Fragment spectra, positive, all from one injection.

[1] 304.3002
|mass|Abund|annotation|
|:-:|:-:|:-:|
|304.298|78|precursor|
|213.239|13||
|212.237|100|C14H30N+|
|92.059|3||
|91.056|22|C7H7+|
Annotation: [M]+ of C21H38N: Benzododecinium, CCCCCCCCCCCC[N+](C)(C)Cc1ccccc1, or an isomer much like it. Likely class: Benzene and substituted derivatives. Observed at 463 s.
Chance of each structure for C21H38N [M]+: 0.97 Benzododecinium, CCCCCCCCCCCC[N+](C)(C)Cc1ccccc1; 0.03 none of these

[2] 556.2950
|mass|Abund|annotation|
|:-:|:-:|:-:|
|490.170|6||
|489.166|13||
|477.233|7|C22H37O11+|
|451.160|5||
|434.210|23||
|433.206|91||
|389.179|25||
|345.152|7||
|290.111|7||
|289.109|56||
|287.097|17|C9H19O10+|
|277.119|5|C19H17O2+|
|273.063|11||
|262.135|6||
|261.132|45|C12H21O6+|
|251.080|7||
|245.081|6|C14H13O4+|
|230.081|6|C13H12NO3+|
|218.113|11||
|217.106|100|C10H17O5+|
|199.094|10|C10H15O4+|
|181.061|12||
|174.086|9||
|173.080|76|C8H13O4+|
|156.071|13||
|155.070|91|C8H11O3+|
|145.016|6||
|111.044|25|C6H7O2+|
Annotation: Ion formula C24H46NO13+; adduct and structure open. Likely class: Carboxylic acids and derivatives. Observed at 300 s.

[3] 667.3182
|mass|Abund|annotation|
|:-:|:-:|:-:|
|650.309|5||
|649.304|15|C30H49O15+|
|605.280|5|C28H45O14+|
|561.251|3||
|477.232|5|C22H37O11+|
|435.210|4||
|434.209|14||
|433.205|64|C20H33O10+|
|390.184|7||
|389.179|25|C18H29O9+|
|371.168|2||
|345.152|4||
|261.132|21|C12H21O6+|
|218.110|8||
|217.107|88|C10H17O5+|
|199.095|8|C10H15O4+|
|174.084|5||
|173.081|65|C8H13O4+|
|156.072|9||
|155.070|100|C8H11O3+|
|111.044|12|C6H7O2+|
Annotation: C30H51O16+; most likely C30H50O16 as [M+H]+. No structure assigned. Likely class: Carboxylic acids and derivatives. Observed at 343 s.

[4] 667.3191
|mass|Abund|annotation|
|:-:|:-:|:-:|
|650.308|5||
|649.306|13|C30H49O15+|
|605.279|5|C28H45O14+|
|561.253|2||
|477.232|4||
|435.212|3||
|434.210|12||
|433.207|58|C20H33O10+|
|390.183|5||
|389.181|23|C18H29O9+|
|345.153|6|C16H25O8+|
|262.134|3||
|261.133|17|C12H21O6+|
|218.110|9||
|217.107|86|C10H17O5+|
|199.096|5|C10H15O4+|
|174.084|5||
|173.081|79|C8H13O4+|
|156.074|6||
|155.071|100|C8H11O3+|
|129.055|2||
|111.045|12|C6H7O2+|
Annotation: C30H51O16+; most likely C30H50O16 as [M+H]+. No structure assigned. Likely class: Carboxylic acids and derivatives. Observed at 341 s.

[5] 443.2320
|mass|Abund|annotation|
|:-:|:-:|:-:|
|443.232|100|precursor|
|414.192|2||
|413.184|3|C26H25N2O3+|
|400.172|5||
|399.171|17|C25H23N2O3+|
|109.102|2|C8H13+|
Annotation: Ion formula C28H31N2O3+; adduct and structure open. Likely class: Benzopyrans. Observed at 416 s.

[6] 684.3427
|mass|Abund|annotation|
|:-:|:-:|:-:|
|650.309|9||
|649.307|19|C30H49O15+|
|606.278|6|C27H44NO14+|
|605.281|7|C28H45O14+|
|489.165|7||
|477.234|9|C22H37O11+|
|435.212|5||
|434.208|18||
|433.204|100|C20H33O10+|
|390.186|7||
|389.179|39|C18H29O9+|
|353.136|35||
|345.152|12||
|323.172|6|C14H27O8+|
|322.115|6|C12H20NO9+|
|289.111|28|C9H21O10+|
|273.062|9||
|262.134|7||
|261.133|19|C12H21O6+|
|245.086|6|C7H17O9+|
|218.110|20||
|217.106|100|C10H17O5+|
|199.095|9|C10H15O4+|
|174.082|7||
|173.081|68|C8H13O4+|
|156.075|10||
|155.070|72|C8H11O3+|
|111.046|13|C6H7O2+|
Annotation: C30H54NO16+; most likely C30H50O16 as [M+NH4]+. No structure assigned. Likely class: Carboxylic acids and derivatives. Observed at 343 s.
Chance of each structure for C30H50O16 [M+NH4]+: 0.07 O=C(CCCCC(=O)OCCOCCOC(=O)CCCCC(=O)OCCOCCOC(=O)CCCCC(=O)OCCO)OCCO (in silico); 0.06 O=C(O)CCCCC(=O)OCCOCCOC(=O)CCCCC(=O)OCCOCCOC(=O)CCCCC(=O)OCCOCCO (in silico); 0.87 none of these

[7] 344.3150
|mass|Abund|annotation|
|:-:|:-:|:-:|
|309.294|24||
|308.294|100|C20H38NO+|
|307.279|7||
|306.276|32||
|291.284|6||
|290.281|22|C20H36N+|
|288.268|20||
|279.285|9||
|278.281|35|C19H36N+|
|276.266|6|C19H34N+|
|242.249|5|C15H32NO+|
|110.061|4|C6H8NO+|
|106.068|9||
|95.087|5|C7H11+|
|93.060|5||
Annotation: C20H42NO3+; most likely C20H41NO3 as [M+H]+. No structure assigned. Observed at 437 s.

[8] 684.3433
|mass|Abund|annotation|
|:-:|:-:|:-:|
|650.313|11||
|649.302|33|C30H49O15+|
|606.300|5|C24H48NO16+|
|561.256|5||
|489.161|6||
|477.240|7||
|434.206|20||
|433.204|100|C20H33O10+|
|390.182|10||
|389.179|44|C18H29O9+|
|361.110|6||
|353.137|29|C21H21O5+|
|345.152|6||
|323.161|6|C21H23O3+|
|289.110|33||
|273.065|9||
|267.096|5||
|261.135|15||
|251.084|5|C20H11+|
|218.108|16||
|217.107|89|C10H17O5+|
|199.097|5|C10H15O4+|
|181.057|6||
|174.084|7||
|173.080|68|C8H13O4+|
|156.073|9||
|155.070|73|C8H11O3+|
|111.044|11|C6H7O2+|
Annotation: Ion formula C30H54NO16+; adduct and structure open. Likely class: Carboxylic acids and derivatives. Observed at 344 s.

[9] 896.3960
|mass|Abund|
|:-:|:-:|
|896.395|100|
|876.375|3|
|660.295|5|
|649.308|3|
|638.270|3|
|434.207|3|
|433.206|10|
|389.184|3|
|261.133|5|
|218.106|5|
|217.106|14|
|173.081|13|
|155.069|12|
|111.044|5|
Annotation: Unknown. Observed at 468 s.

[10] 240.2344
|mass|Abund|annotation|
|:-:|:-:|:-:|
|240.232|100|precursor|
|183.173|10|C12H23O+|
|165.160|3||
|109.101|5|C8H13+|
|95.086|5|C7H11+|
Annotation: Ion formula C15H30NO+; adduct and structure open. Observed at 376 s.

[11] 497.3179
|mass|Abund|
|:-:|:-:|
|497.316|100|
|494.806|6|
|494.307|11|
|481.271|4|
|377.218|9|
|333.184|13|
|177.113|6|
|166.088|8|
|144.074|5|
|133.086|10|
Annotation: No annotation. Observed at 535 s.

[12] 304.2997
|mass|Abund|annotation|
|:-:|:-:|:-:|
|304.299|99|precursor|
|214.241|2||
|213.240|20||
|212.237|100|C14H30N+|
|136.112|2||
|92.060|5||
|91.055|22|C7H7+|
Annotation: [M]+ of C21H38N: Benzododecinium, CCCCCCCCCCCC[N+](C)(C)Cc1ccccc1, or an isomer much like it. Likely class: Benzene and substituted derivatives. Observed at 465 s.
Chance of each structure for C21H38N [M]+: 0.97 Benzododecinium, CCCCCCCCCCCC[N+](C)(C)Cc1ccccc1; 0.03 none of these

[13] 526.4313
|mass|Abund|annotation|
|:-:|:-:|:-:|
|526.427|6|precursor|
|524.391|7||
|510.402|6|C26H56NO8+|
|509.406|34|C27H57O8+|
|447.264|8||
|328.204|9||
|327.202|42|C14H31O8+|
|316.286|5||
|315.290|8||
|283.176|7|C12H27O7+|
|271.261|16|C17H35O2+|
|239.151|13||
|227.236|13|C15H31O+|
|221.140|10||
|195.125|5||
|183.211|17|C13H27+|
|178.117|6||
|177.112|59||
|135.092|5||
|134.090|8||
|133.086|100||
|127.150|6||
Annotation: C27H60NO8+; most likely C27H56O8 as [M+NH4]+. No structure assigned. Likely class: Organooxygen compounds. Observed at 551 s.
Chance of each structure for C27H56O8 [M+NH4]+: 0.23 CCCCCCCCCCCCCOCCOCCOCCOCCOCCOCCOCCO; 0.15 CC(C)CCCCCCCCCCOCCOCCOCCOCCOCCOCCOCCO; 0.62 none of these

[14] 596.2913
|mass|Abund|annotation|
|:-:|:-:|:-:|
|562.257|5||
|561.249|11|C26H41O13+|
|543.245|3||
|489.161|10||
|435.204|3||
|434.209|12||
|433.208|44|C20H33O10+|
|390.191|3||
|389.178|22|C18H29O9+|
|371.171|3||
|361.116|8|C15H21O10+|
|345.151|7|C16H25O8+|
|323.164|4||
|309.106|6||
|273.067|7||
|261.132|7|C12H21O6+|
|245.083|10||
|235.118|4|C10H19O6+|
|218.108|11||
|217.107|95|C10H17O5+|
|199.094|8|C10H15O4+|
|181.060|17||
|174.086|7||
|173.080|100|C8H13O4+|
|156.072|9||
|155.070|50|C8H11O3+|
|111.043|13|C6H7O2+|
|101.061|4|C5H9O2+|
Annotation: C26H46NO14+; most likely C26H42O14 as [M+NH4]+. No structure assigned. Likely class: Carboxylic acids and derivatives. Observed at 337 s.
Chance of each structure for C26H42O14 [M+NH4]+: 0.19 O=C(O)CCCCC(=O)OCCOCCOC(=O)CCCCC(=O)OCCOCCOC(=O)CCCCC(=O)O (in silico); 0.81 none of these

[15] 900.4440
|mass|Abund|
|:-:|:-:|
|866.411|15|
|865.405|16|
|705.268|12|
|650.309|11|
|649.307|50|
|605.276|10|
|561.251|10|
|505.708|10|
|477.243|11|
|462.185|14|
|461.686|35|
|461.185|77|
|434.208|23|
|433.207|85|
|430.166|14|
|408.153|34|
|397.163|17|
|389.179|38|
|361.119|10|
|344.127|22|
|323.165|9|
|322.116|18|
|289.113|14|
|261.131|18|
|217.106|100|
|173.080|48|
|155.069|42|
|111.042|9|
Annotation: Unknown. Observed at 380 s.

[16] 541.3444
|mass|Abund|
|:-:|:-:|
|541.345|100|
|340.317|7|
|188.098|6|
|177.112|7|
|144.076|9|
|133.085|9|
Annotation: Not annotated. Observed at 532 s.

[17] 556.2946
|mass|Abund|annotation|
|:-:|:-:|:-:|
|478.241|5||
|477.227|10||
|435.214|4||
|434.208|15||
|433.205|67||
|390.182|4||
|389.174|10||
|361.117|5||
|289.110|20||
|262.137|4||
|261.132|35|C12H21O6+|
|218.109|9||
|217.106|76|C10H17O5+|
|199.093|9||
|181.062|8||
|174.084|9||
|173.080|56|C8H13O4+|
|157.070|4||
|156.072|10||
|155.070|100|C8H11O3+|
|129.056|4||
|111.044|11|C6H7O2+|
Annotation: C24H46NO13+; most likely C24H42O13 as [M+NH4]+. No structure assigned. Likely class: Carboxylic acids and derivatives. Observed at 302 s.
Chance of each structure for C24H42O13 [M+NH4]+: 0.18 O=C(CCCCC(=O)OCCOCCOC(=O)CCCCC(=O)OCCOCCO)OCCOCCO (in silico); 0.82 none of these

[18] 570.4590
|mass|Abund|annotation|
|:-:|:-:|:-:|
|570.456|7|precursor|
|554.434|12||
|553.431|20|C29H61O9+|
|509.399|4||
|491.282|9||
|372.232|6||
|371.227|31|C16H35O9+|
|327.198|9|C14H31O8+|
|315.289|5||
|283.173|9|C12H27O7+|
|271.265|8|C17H35O2+|
|265.164|6|C12H25O6+|
|239.147|5|C10H23O6+|
|227.236|13|C15H31O+|
|221.139|16|C10H21O5+|
|195.119|4|C15H15+|
|184.214|4||
|183.209|17|C13H27+|
|178.115|6||
|177.111|81|C8H17O4+|
|175.099|10||
|142.168|4||
|141.164|6|C10H21+|
|134.092|7||
|133.087|100|C6H13O3+|
|127.148|8|C9H19+|
|117.090|7|C6H13O2+|
|113.133|5|C8H17+|
Annotation: C29H64NO9+; most likely C29H60O9 as [M+NH4]+. No structure assigned. Likely class: Organooxygen compounds. Observed at 550 s.
Chance of each structure for C29H60O9 [M+NH4]+: 0.28 CCCCCCCCCCCCCOCCOCCOCCOCCOCCOCCOCCOCCO; 0.10 CC(C)CCCCCCCCCCOCCOCCOCCOCCOCCOCCOCCOCCO; 0.62 none of these

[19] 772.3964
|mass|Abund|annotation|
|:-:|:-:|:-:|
|693.334|5|C32H53O16+|
|651.295|5||
|650.312|18||
|649.307|34||
|605.279|9||
|489.169|5||
|477.231|21|C22H37O11+|
|435.211|5||
|434.209|24||
|433.205|100|C20H33O10+|
|429.169|9||
|398.165|9||
|397.659|22||
|397.162|47||
|389.180|20|C18H29O9+|
|345.143|6||
|323.173|5||
|262.137|9||
|261.133|24|C12H21O6+|
|251.079|6||
|218.109|6||
|217.107|72|C10H17O5+|
|199.100|5||
|174.086|7||
|173.081|27|C8H13O4+|
|156.075|6||
|155.070|58|C8H11O3+|
|111.044|6|C6H7O2+|
Annotation: Ion formula C34H62NO18+; adduct and structure open. Observed at 348 s.

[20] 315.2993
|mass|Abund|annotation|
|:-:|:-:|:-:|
|298.272|11|C18H36NO2+|
|256.253|4||
|255.250|20||
|254.246|100|C16H32NO+|
Annotation: C18H39N2O2+; most likely C18H38N2O2 as [M+H]+. No structure assigned. Observed at 416 s.
Chance of each structure for C18H38N2O2 [M+H]+: 0.30 N-[2-(2-hydroxyethylamino)ethyl]tetradecanamide, CCCCCCCCCCCCCC(=O)NCCNCCO; 0.07 N-(2-aminoethyl)-N-(2-hydroxyethyl)tetradecanamide, CCCCCCCCCCCCCC(=O)N(CCN)CCO; 0.63 none of these

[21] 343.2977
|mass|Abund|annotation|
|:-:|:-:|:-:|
|242.238|4||
|241.236|57||
|240.742|7||
|240.234|100|C15H30NO+|
|184.178|3||
|183.174|25|C12H23O+|
|109.102|5|C8H13+|
|95.087|4||
Annotation: Ion formula C19H39N2O3+; adduct and structure open. Likely class: Carboxylic acids and derivatives. Observed at 376 s.

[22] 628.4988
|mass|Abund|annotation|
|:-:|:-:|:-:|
|628.496|16|precursor|
|612.473|18||
|611.470|42|C32H67O10+|
|567.444|5|C30H63O9+|
|523.412|5||
|415.250|21|C18H39O10+|
|371.227|6|C16H35O9+|
|330.302|5|C19H40NO3+|
|329.302|19|C20H41O3+|
|285.277|29|C18H37O2+|
|283.174|5|C12H27O7+|
|265.162|9|C12H25O6+|
|241.253|9|C16H33O+|
|239.150|7|C10H23O6+|
|221.138|20|C10H21O5+|
|197.225|20|C14H29+|
|179.123|5||
|178.114|8||
|177.112|71|C8H17O4+|
|175.094|5||
|161.115|7||
|155.180|7|C11H23+|
|141.164|7|C10H21+|
|133.086|100|C6H13O3+|
|117.093|9|C6H13O2+|
|113.134|5|C8H17+|
|111.120|6||
|97.102|5|C7H13+|
Annotation: C32H70NO10+; most likely C32H66O10 as [M+NH4]+. No structure assigned. Likely class: Organooxygen compounds. Observed at 574 s.
Chance of each structure for C32H66O10 [M+NH4]+: 0.49 CCCCCCCCCCCCCCOCCOCCOCCOCCOCCOCCOCCOCCOCCO; 0.51 none of these

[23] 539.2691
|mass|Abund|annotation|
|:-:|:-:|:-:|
|537.205|14||
|536.173|2||
|477.233|3||
|434.209|14||
|433.206|41|C20H33O10+|
|405.167|3||
|395.470|2||
|390.184|3||
|389.179|13|C18H29O9+|
|345.147|4||
|293.031|3||
|261.134|22|C12H21O6+|
|257.086|2||
|219.108|3||
|218.108|8||
|217.106|69|C10H17O5+|
|199.096|9|C10H15O4+|
|174.084|7||
|173.080|67|C8H13O4+|
|157.075|3||
|156.072|13||
|155.070|100|C8H11O3+|
|149.068|2||
|129.053|4||
|112.048|2||
|111.045|24|C6H7O2+|
|101.064|3||
Annotation: C24H43O13+; most likely C24H42O13 as [M+H]+. No structure assigned. Likely class: Carboxylic acids and derivatives. Observed at 302 s.
Chance of each structure for C24H42O13 [M+H]+: 0.13 O=C(CCCCC(=O)OCCOCCOC(=O)CCCCC(=O)OCCOCCO)OCCOCCO (in silico); 0.87 none of these

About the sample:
Organism listed for the study: Homo sapiens
MS platform: maXis
Material: child mattress dust
Health: no asthma
Title: Mattress Dust
